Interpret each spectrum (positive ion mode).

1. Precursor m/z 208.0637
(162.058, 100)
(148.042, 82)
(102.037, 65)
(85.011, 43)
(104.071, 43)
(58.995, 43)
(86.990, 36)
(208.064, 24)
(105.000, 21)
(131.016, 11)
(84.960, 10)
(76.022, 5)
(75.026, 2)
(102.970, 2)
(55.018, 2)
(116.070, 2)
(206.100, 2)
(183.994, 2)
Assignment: C7H14NO4S+; most likely C7H13NO4S as [M+H]+. No structure assigned. Class: Carboxylic acids and derivatives. Elutes at 64 s.
Structure candidates for C7H13NO4S [M+H]+, most likely first: CC(CC(=O)O)NC(CS)C(=O)O (in silico), p=0.21; COC(=O)C(C)NC(CS)C(=O)O (in silico), p=0.03; something else, p=0.76
Peaks: 58.995: C2H3S+; 76.022: C2H6NS+; 85.011: C4H5S+; 86.990: C3H3OS+; 102.037: C4H8NS+; 104.071: C4H10NO2+; 105.000: C3H5O2S+; 131.016: C5H7O2S+ (C2H7NO2 lost); 148.042: C5H10NO2S+ (C2H4O2 lost); 162.058: C6H12NO2S+ (CH2O2 lost); 208.064: C7H14NO4S+ precursor

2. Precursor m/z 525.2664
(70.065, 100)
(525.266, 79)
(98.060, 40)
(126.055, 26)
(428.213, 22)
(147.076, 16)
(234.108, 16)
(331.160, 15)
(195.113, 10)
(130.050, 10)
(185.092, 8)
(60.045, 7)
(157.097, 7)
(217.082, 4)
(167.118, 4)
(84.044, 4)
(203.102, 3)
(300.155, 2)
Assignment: C23H37N6O8+; most likely C23H36N6O8 as [M+H]+. No structure assigned. Class: Polypeptides. Elutes at 65 s.
Structure candidates for C23H36N6O8 [M+H]+, most likely first: NC(=O)CCC(NC(=O)C(CO)NC(=O)C1CCCN1C(=O)C1CCCN1C(=O)C1CCCN1)C(=O)O (in silico), p=0.22; something else, p=0.78
Peaks: 60.045: C2H6NO+; 70.065: C4H8N+; 98.060: C5H8NO+; 126.055: C6H8NO2+; 130.050: C5H8NO3+; 147.076: C5H11N2O3+; 157.097: C7H13N2O2+; 167.118: C9H15N2O+; 185.092: C8H13N2O3+; 195.113: C10H15N2O2+; 234.108: C8H16N3O5+; 331.160: C13H23N4O6+; 428.213: C18H30N5O7+ (C5H7NO lost); 525.266: C23H37N6O8+ precursor

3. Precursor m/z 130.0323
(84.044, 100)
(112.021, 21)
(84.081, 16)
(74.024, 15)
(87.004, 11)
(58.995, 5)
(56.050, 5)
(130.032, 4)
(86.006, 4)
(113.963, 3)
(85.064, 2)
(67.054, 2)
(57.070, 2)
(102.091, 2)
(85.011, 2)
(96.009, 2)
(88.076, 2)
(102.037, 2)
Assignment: The ion is C5H8NOS+. May be an in-source fragment. Elutes at 69 s.
Peaks: 56.050: C3H6N+ (C2H2OS lost); 58.995: C2H3S+ (C3H5NO lost); 84.044: C4H6NO+ (CH2S lost); 112.021: C5H6NS+ (H2O lost); 130.032: C5H8NOS+ precursor

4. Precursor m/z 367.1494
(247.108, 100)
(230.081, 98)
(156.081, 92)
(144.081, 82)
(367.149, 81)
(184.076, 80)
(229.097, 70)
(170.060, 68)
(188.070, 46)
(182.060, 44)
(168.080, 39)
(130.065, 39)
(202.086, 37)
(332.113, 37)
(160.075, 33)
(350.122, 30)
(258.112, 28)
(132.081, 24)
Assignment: Ion C17H23N2O7+; neutral C17H22N2O7, RDBE 8; structure open. Elutes at 86 s.
Peaks: 130.065: C9H8N+; 132.081: C9H10N+; 144.081: C10H10N+; 156.081: C11H10N+; 160.075: C10H10NO+; 168.080: C12H10N+; 170.060: C11H8NO+; 182.060: C12H8NO+; 184.076: C12H10NO+; 188.070: C11H10NO2+; 202.086: C12H12NO2+; 229.097: C13H13N2O2+; 230.081: C13H12NO3+; 247.108: C13H15N2O3+; 258.112: C15H16NO3+; 332.113: C17H18NO6+ (H2O + NH3 lost); 350.122: C17H20NO7+ (NH3 lost); 367.149: C17H23N2O7+ precursor

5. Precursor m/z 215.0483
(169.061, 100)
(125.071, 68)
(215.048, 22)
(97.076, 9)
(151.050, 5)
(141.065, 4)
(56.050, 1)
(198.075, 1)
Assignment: Best ion formula, uncertain: C8H11N2O3S+. Elutes at 87 s.
Peaks: 97.076: C5H9N2+; 125.071: C6H9N2O+ (C2H2O2S lost); 141.065: C6H9N2O2+ (C2H2OS lost); 151.050: C7H7N2O2+ (CH4OS lost); 169.061: C7H9N2O3+ (CH2S lost); 215.048: C8H11N2O3S+ precursor

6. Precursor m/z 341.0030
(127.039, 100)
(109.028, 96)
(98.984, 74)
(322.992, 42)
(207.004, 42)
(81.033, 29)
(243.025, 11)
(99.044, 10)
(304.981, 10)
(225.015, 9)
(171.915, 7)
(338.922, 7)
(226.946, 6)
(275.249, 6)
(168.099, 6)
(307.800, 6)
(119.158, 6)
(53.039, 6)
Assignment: C6H15O12P2+; most likely C6H14O12P2 as [M+H]+. No structure assigned. Class: Organooxygen compounds. Elutes at 111 s.
Structure candidates for C6H14O12P2 [M+H]+, most likely first: 1,6-di-O-phosphono-fructose, O=C(COP(=O)(O)O)C(O)C(O)C(O)COP(=O)(O)O, p=0.16; Fosfructose, O=P(O)(O)OCC1OC(O)(COP(=O)(O)O)C(O)C1O, p=0.14; 1D-Myo-inositol 1,3-bisphosphate, O=P(O)(O)OC1C(O)C(O)C(O)C(OP(=O)(O)O)C1O, p=0.09; Glucose-1,6-diphosphate, O=P(O)(O)OCC1OC(OP(=O)(O)O)C(O)C(O)C1O, p=0.07; O=P(O)(O)OCC1OC(O)C(OP(=O)(O)O)C(O)C1O (in silico), p=0.04; something else, p=0.50
Peaks: 53.039: C4H5+; 81.033: C5H5O+; 98.984: H4O4P+; 99.044: C5H7O2+; 109.028: C6H5O2+; 127.039: C6H7O3+; 243.025: C6H12O8P+ (H3PO4 lost); 304.981: C6H11O10P2+ (2 H2O lost); 322.992: C6H13O11P2+ (H2O lost)

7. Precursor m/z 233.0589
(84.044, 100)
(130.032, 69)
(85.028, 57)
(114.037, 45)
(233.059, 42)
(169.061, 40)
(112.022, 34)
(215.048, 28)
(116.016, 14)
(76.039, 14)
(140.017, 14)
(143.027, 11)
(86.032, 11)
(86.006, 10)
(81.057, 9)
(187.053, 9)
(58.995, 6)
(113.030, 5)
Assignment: The ion is C8H13N2O4S+. Class: Carboxylic acids and derivatives. Elutes at 169 s.
Peaks: 58.995: C2H3S+; 76.039: C2H6NO2+; 84.044: C4H6NO+; 85.028: C4H5O2+; 86.006: C3H4NS+; 112.022: C5H6NS+; 114.037: C5H8NS+; 116.016: C4H6NOS+; 130.032: C5H8NOS+; 140.017: C6H6NOS+ (C2H7NO3 lost); 143.027: C5H7N2OS+ (C3H6O3 lost); 169.061: C7H9N2O3+ (CH4OS lost); 187.053: C7H11N2O2S+ (CH2O2 lost); 215.048: C8H11N2O3S+ (H2O lost); 233.059: C8H13N2O4S+ precursor

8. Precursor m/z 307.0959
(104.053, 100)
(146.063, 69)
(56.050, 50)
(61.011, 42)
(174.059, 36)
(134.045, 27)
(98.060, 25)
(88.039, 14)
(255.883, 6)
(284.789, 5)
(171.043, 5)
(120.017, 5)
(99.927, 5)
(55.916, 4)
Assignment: C11H19N2O6S+; most likely C11H18N2O6S as [M+H]+. No structure assigned. Class: Carboxylic acids and derivatives. Elutes at 183 s.
Structure candidates for C11H18N2O6S [M+H]+, most likely first: CSCCC(NC(C)=O)C(=O)NC(CC(=O)O)C(=O)O (in silico), p=0.23; something else, p=0.77
Peaks: 56.050: C3H6N+; 61.011: C2H5S+; 88.039: C3H6NO2+; 98.060: C5H8NO+; 104.053: C4H10NS+; 134.045: C4H8NO4+; 146.063: C6H12NOS+; 171.043: C3H11N2O4S+; 174.059: C7H12NO2S+

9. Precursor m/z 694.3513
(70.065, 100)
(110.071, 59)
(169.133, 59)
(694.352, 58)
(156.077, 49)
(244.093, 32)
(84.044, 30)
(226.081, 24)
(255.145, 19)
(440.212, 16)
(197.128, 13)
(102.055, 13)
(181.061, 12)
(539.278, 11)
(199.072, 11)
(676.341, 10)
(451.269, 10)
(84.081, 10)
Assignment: Ion C36H46F2N7O5+; neutral C36H45F2N7O5, RDBE 17; structure open. Elutes at 187 s.
Peaks: 70.065: C4H8N+; 84.044: C4H6NO+; 84.081: C5H10N+; 102.055: C4H8NO2+; 110.071: C5H8N3+; 156.077: C6H10N3O2+; 169.133: C9H17N2O+; 181.061: C8H9N2O3+; 197.128: C10H17N2O2+; 226.081: C9H12N3O4+; 255.145: C11H19N4O3+; 451.269: C26H35N4O3+; 676.341: C36H44F2N7O4+ (H2O lost); 694.352: C36H46F2N7O5+ precursor

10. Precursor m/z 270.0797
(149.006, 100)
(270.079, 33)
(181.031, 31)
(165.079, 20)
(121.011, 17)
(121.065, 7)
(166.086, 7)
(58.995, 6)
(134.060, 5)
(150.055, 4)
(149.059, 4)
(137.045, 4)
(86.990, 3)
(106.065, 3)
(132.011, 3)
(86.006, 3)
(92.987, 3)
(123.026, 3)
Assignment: C12H16NO4S+; most likely C12H15NO4S as [M+H]+. No structure assigned. Elutes at 199 s.
Structure candidates for C12H15NO4S [M+H]+, most likely first: COc1cc(CC2NC(C(=O)O)CS2)ccc1O (in silico), p=0.15; something else, p=0.85
Peaks: 58.995: C2H3S+; 121.011: C7H5S+; 121.065: C8H9O+; 134.060: C8H8NO+; 149.006: C8H5OS+; 150.055: C8H8NO2+; 165.079: C9H11NO2+•; 166.086: C9H12NO2+; 181.031: C9H9O2S+ (C3H7NO2 lost); 270.079: C12H16NO4S+ precursor

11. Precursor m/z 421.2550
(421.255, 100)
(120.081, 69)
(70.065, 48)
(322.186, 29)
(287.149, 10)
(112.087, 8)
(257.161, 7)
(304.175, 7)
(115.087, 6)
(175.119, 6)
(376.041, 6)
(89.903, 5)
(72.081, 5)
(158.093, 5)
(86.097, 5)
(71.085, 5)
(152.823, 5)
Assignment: C20H33N6O4+; most likely C20H32N6O4 as [M+H]+. No structure assigned. Class: Polypeptides. Elutes at 214 s.
Structure candidates for C20H32N6O4 [M+H]+, most likely first: Phe-Arg-Val, CC(C)C(NC(=O)C(CCCN=C(N)N)NC(=O)C(N)Cc1ccccc1)C(=O)O, p=0.48; something else, p=0.52
Peaks: 70.065: C4H8N+; 71.085: C5H11+; 72.081: C4H10N+; 86.097: C5H12N+; 112.087: C5H10N3+; 115.087: C5H11N2O+; 120.081: C8H10N+; 158.093: C6H12N3O2+; 175.119: C6H15N4O2+; 257.161: C11H21N4O3+; 287.149: C15H19N4O2+; 322.186: C15H24N5O3+ (C5H9NO lost); 421.255: C20H33N6O4+ precursor

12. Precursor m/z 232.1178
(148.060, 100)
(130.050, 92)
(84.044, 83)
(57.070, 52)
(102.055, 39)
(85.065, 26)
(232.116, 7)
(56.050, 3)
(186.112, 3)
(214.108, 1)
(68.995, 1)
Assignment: C10H18NO5+; most likely C10H17NO5 as [M+H]+. No structure assigned. Class: Carboxylic acids and derivatives. Elutes at 217 s.
Structure candidates for C10H17NO5 [M+H]+, most likely first: CC(C)CC(=O)NC(CCC(=O)O)C(=O)O, p=0.32; Glu-C5:0, CCCCC(=O)NC(CCC(=O)O)C(=O)O (in silico), p=0.03; something else, p=0.65
Peaks: 57.070: C4H9+; 84.044: C4H6NO+; 85.065: C5H9O+; 102.055: C4H8NO2+; 130.050: C5H8NO3+; 148.060: C5H10NO4+ (C5H8O lost); 232.116: C10H18NO5+ precursor

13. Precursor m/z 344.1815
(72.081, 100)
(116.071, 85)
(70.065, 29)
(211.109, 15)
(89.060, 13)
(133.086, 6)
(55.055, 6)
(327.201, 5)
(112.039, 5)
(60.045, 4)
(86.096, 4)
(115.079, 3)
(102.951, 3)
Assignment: C15H26N3O6+; most likely C15H25N3O6 as [M+H]+. No structure assigned. Class: Carboxylic acids and derivatives. Elutes at 220 s.
Peaks: 55.055: C4H7+; 60.045: C2H6NO+; 70.065: C4H8N+; 72.081: C4H10N+; 89.060: C4H9O2+; 112.039: C5H6NO2+; 116.071: C5H10NO2+; 133.086: C6H13O3+

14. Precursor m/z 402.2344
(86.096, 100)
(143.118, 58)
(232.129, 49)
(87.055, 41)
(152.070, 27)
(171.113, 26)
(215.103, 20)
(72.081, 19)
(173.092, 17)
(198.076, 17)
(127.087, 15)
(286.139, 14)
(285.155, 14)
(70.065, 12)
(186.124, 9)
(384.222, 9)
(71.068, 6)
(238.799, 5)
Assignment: C17H32N5O6+; most likely C17H31N5O6 as [M+H]+. No structure assigned. Class: Polypeptides. Elutes at 226 s.
Structure candidates for C17H31N5O6 [M+H]+, most likely first: CCC(C)C(NC(=O)CN)C(=O)NC(CC(N)=O)C(=O)NC(C(=O)O)C(C)C (in silico), p=0.09; CC(C)CC(NC(=O)CN)C(=O)NC(CC(N)=O)C(=O)NC(C(=O)O)C(C)C (in silico), p=0.05; something else, p=0.86
Peaks: 70.065: C4H8N+; 72.081: C4H10N+; 86.096: C5H12N+; 87.055: C3H7N2O+; 127.087: C6H11N2O+; 143.118: C7H15N2O+; 152.070: C8H10NO2+; 171.113: C8H15N2O2+; 173.092: C7H13N2O3+; 186.124: C8H16N3O2+; 198.076: C9H12NO4+; 215.103: C9H15N2O4+; 232.129: C9H18N3O4+; 285.155: C12H21N4O4+; 286.139: C12H20N3O5+

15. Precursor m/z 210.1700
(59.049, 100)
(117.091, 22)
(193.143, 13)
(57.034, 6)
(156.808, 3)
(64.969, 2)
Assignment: C9H24NO4+; most likely C9H20O4 as [M+NH4]+. No structure assigned. Elutes at 237 s.
Structure candidates for C9H20O4 [M+NH4]+, most likely first: 1-[2-(2-hydroxypropoxy)propoxy]propan-2-ol, CC(O)COCC(C)OCC(C)O, p=0.14; 3-[3-(3-hydroxypropoxy)propoxy]propan-1-ol, OCCCOCCCOCCCO, p=0.12; 2-[2-(2-hydroxypropoxy)propoxy]propan-1-ol, CC(O)COC(C)COC(C)CO, p=0.07; something else, p=0.67
Peaks: 57.034: C3H5O+; 59.049: C3H7O+; 117.091: C6H13O2+ (C3H11NO2 lost); 193.143: C9H21O4+ (NH3 lost)

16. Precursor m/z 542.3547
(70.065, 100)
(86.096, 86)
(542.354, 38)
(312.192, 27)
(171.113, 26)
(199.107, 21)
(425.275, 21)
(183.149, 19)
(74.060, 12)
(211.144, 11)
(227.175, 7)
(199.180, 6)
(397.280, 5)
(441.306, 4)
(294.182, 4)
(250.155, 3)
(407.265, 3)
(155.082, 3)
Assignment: C26H48N5O7+; most likely C26H47N5O7 as [M+H]+. No structure assigned. Class: Polypeptides. Elutes at 270 s.
Peaks: 70.065: C4H8N+; 74.060: C3H8NO+; 86.096: C5H12N+; 171.113: C8H15N2O2+; 183.149: C10H19N2O+; 199.107: C9H15N2O3+; 199.180: C11H23N2O+; 211.144: C11H19N2O2+; 227.175: C12H23N2O2+; 312.192: C15H26N3O4+; 397.280: C20H37N4O4+; 425.275: C21H37N4O5+; 441.306: C22H41N4O5+; 542.354: C26H48N5O7+ precursor

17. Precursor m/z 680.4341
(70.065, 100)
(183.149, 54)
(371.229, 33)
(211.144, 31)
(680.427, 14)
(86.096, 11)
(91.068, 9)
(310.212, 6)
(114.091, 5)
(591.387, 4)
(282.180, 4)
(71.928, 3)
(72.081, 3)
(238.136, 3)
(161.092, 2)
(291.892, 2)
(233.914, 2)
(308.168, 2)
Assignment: C33H58N7O8+; most likely C33H57N7O8 as [M+H]+. No structure assigned. Class: Polypeptides. Elutes at 272 s.
Peaks: 70.065: C4H8N+; 86.096: C5H12N+; 114.091: C6H12NO+; 183.149: C10H19N2O+; 211.144: C11H19N2O2+; 310.212: C16H28N3O3+; 371.229: C17H31N4O5+; 591.387: C30H51N6O6+ (C3H7NO2 lost); 680.427: C33H58N7O8+ precursor

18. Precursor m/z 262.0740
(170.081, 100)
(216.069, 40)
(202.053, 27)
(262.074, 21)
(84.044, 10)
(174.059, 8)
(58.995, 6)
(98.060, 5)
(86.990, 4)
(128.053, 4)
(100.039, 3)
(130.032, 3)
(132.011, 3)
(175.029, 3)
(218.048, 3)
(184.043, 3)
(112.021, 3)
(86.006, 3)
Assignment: The ion is C10H16NO5S+. Class: Carboxylic acids and derivatives. Elutes at 280 s.
Structure candidates for C10H17NO6S [M+H-H2O]+, most likely first: O=C(O)CCCC(NC(CCS)C(=O)O)C(=O)O, p=0.06; CSCCC(NC(CCC(=O)O)C(=O)O)C(=O)O, p=0.04; something else, p=0.90
Peaks: 58.995: C2H3S+; 84.044: C4H6NO+; 86.990: C3H3OS+; 98.060: C5H8NO+; 170.081: C8H12NO3+ (C2H4O2S lost); 174.059: C7H12NO2S+ (C3H4O3 lost); 202.053: C8H12NO3S+ (C2H4O2 lost); 216.069: C9H14NO3S+ (CH2O2 lost); 262.074: C10H16NO5S+ precursor

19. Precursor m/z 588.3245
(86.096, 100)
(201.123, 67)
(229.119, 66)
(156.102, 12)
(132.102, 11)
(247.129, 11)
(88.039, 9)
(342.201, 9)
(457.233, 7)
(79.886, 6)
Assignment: C26H46N5O10+; most likely C26H45N5O10 as [M+H]+. No structure assigned. Elutes at 280 s.
Structure candidates for C26H45N5O10 [M+H]+, most likely first: CC(C)CC(NC(=O)C(CC(=O)O)NC(=O)C(CC(C)C)NC(=O)C(CC(C)C)NC(=O)C(N)CC(=O)O)C(=O)O (in silico), p=0.10; something else, p=0.90
Peaks: 86.096: C5H12N+; 88.039: C3H6NO2+; 132.102: C6H14NO2+; 156.102: C8H14NO2+; 201.123: C9H17N2O3+; 229.119: C10H17N2O4+; 247.129: C10H19N2O5+; 342.201: C16H28N3O5+; 457.233: C25H33N2O6+

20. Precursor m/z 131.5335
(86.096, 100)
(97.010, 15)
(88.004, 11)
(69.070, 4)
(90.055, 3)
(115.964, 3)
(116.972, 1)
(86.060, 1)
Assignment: No annotation. Elutes at 366 s.

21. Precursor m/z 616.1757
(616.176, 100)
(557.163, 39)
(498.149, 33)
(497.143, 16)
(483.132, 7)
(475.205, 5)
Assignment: Unassigned. Elutes at 374 s.

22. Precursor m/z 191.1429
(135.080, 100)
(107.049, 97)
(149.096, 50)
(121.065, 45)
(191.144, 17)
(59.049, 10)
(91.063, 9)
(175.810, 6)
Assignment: The ion is C13H19O+. Elutes at 398 s.
Peaks: 59.049: C3H7O+; 107.049: C7H7O+ (C6H12 lost); 121.065: C8H9O+ (C5H10 lost); 135.080: C9H11O+ (C4H8 lost); 149.096: C10H13O+ (C3H6 lost); 191.144: C13H19O+ precursor

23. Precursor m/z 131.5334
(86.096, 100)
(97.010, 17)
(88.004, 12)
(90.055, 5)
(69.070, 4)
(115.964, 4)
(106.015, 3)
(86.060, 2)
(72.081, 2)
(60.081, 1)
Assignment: Unassigned. Elutes at 425 s.

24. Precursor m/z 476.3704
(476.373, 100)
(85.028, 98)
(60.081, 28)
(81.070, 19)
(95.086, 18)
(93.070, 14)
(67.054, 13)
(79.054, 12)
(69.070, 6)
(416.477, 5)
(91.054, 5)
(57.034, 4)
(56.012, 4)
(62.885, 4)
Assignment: The ion is C29H50NO4+. Class: Fatty Acyls. Elutes at 439 s.
Peaks: 56.012: C2H2NO+; 57.034: C3H5O+; 60.081: C3H10N+; 67.054: C5H7+; 69.070: C5H9+; 79.054: C6H7+; 81.070: C6H9+; 85.028: C4H5O2+; 91.054: C7H7+; 93.070: C7H9+; 95.086: C7H11+; 476.373: C29H50NO4+ precursor

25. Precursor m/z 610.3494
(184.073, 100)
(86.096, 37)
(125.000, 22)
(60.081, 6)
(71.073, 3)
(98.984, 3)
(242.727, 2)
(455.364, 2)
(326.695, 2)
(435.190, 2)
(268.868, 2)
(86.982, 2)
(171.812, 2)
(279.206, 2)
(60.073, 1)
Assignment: Level 3: PC 24:6 | C32H52NO8P | [M+H]+. Elutes at 452 s.
Peaks: 60.081: C3H10N+; 86.096: C5H12N+; 125.000: C2H6O4P+; 184.073: C5H15NO4P+

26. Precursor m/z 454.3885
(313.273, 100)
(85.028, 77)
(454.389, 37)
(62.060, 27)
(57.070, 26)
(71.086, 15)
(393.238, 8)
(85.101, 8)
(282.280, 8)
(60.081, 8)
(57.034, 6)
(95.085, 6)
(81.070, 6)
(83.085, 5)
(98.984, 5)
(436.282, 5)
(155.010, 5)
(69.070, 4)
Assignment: CAR 20:1, C27H51NO4, [M+H]+; acylcarnitine by its class-specific fragments. Elutes at 457 s.
Peaks: 57.034: C3H5O+; 57.070: C4H9+; 60.081: C3H10N+; 62.060: C2H8NO+; 69.070: C5H9+; 71.086: C5H11+; 81.070: C6H9+; 83.085: C6H11+; 85.028: C4H5O2+; 85.101: C6H13+; 95.085: C7H11+; 313.273: C19H37O3+; 454.389: C27H52NO4+ precursor

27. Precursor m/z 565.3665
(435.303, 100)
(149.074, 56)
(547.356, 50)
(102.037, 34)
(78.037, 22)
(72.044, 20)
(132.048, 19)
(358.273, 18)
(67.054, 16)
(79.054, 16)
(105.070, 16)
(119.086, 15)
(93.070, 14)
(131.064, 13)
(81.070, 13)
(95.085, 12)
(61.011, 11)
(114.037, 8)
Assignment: C31H53N2O5S+; most likely C31H52N2O5S as [M+H]+. No structure assigned. Class: Fatty Acyls. Elutes at 506 s.
Structure candidates for C31H52N2O5S [M+H]+, most likely first: CCCCCC=CCC=CCC=CCC=CCCCC(=O)SCCNC(=O)CCNC(=O)C(O)C(C)(C)CO (in silico), p=0.15; something else, p=0.85
Peaks: 61.011: C2H5S+; 67.054: C5H7+; 72.044: C3H6NO+; 78.037: C2H8NS+; 79.054: C6H7+; 81.070: C6H9+; 93.070: C7H9+; 95.085: C7H11+; 102.037: C4H8NS+; 105.070: C8H9+; 114.037: C5H8NS+; 119.086: C9H11+; 131.064: C5H11N2S+; 132.048: C5H10NOS+; 149.074: C5H13N2OS+; 358.273: C23H36NO2+; 435.303: C25H43N2O2S+; 547.356: C31H51N2O4S+ (H2O lost)

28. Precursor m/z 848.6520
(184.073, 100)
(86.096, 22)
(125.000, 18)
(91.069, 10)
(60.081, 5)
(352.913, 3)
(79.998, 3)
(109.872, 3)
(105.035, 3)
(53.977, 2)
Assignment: ether phosphatidylcholine; PC O-42:6; C50H90NO7P; [M+H]+. Elutes at 590 s.
Peaks: 60.081: C3H10N+; 86.096: C5H12N+; 125.000: C2H6O4P+; 184.073: C5H15NO4P+

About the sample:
Species: Mus musculus
Instrument: Q Exactive
Study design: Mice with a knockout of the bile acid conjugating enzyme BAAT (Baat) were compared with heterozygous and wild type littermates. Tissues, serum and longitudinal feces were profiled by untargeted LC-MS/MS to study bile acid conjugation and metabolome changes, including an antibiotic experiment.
Genotype: Baat knockout
Extract: 70% methanol
Material: feces
Data set: BAAT knockout mouse metabolome
Keywords: Mouse, bile acid, BAAT
